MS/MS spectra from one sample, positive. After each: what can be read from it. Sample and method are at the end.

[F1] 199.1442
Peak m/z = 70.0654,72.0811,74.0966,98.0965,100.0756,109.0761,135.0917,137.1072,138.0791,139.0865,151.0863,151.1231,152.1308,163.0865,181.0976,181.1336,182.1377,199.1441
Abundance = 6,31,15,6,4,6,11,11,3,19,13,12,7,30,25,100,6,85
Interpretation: Fragment formulas: 181.1336 C10H17N2O+, 72.0811 C4H10N+. Composition C10H19N2O2+; not identified further. Retention 27 s.

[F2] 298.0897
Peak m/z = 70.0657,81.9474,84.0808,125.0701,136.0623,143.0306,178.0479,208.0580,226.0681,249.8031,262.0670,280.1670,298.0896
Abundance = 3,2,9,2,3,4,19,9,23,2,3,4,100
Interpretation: Assigned ions: 226.0681 C8H13NNaO5+, 208.0580 C8H11NNaO4+, 178.0479 C7H9NNaO3+, 143.0306 C4H8NaO4+, 84.0808 C5H10N+, 70.0657 C4H8N+. Likely formula C11H17NO7 ([M+Na]+, ion C11H17NNaO7+). Retention 27 s.
Candidates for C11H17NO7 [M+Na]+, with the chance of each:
22% CC(O)=NC1C2OCC(O2)C(O)C1OC(C)C(=O)O
16% C=CC(=O)N(C(C)=O)C1C(O)OC(CO)C(O)C1O
62% not listed

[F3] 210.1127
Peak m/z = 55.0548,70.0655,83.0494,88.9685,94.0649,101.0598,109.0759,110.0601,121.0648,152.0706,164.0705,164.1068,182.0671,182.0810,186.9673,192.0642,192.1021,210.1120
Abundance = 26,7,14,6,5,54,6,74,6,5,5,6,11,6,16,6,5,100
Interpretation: Fragments: 110.0601 C6H8NO+, 101.0598 C5H9O2+, 55.0548 C4H7+. Composition C11H16NO3+; not identified further. Retention 28 s.

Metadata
Organism: Rattus
Mass spectrometer: Q Exactive
Study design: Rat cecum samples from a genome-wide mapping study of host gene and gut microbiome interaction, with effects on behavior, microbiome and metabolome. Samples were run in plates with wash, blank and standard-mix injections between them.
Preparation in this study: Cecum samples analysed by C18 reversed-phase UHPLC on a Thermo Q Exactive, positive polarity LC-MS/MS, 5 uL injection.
Material: cecum
Method: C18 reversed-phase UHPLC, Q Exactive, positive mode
Project: SEED - Rat Cecum
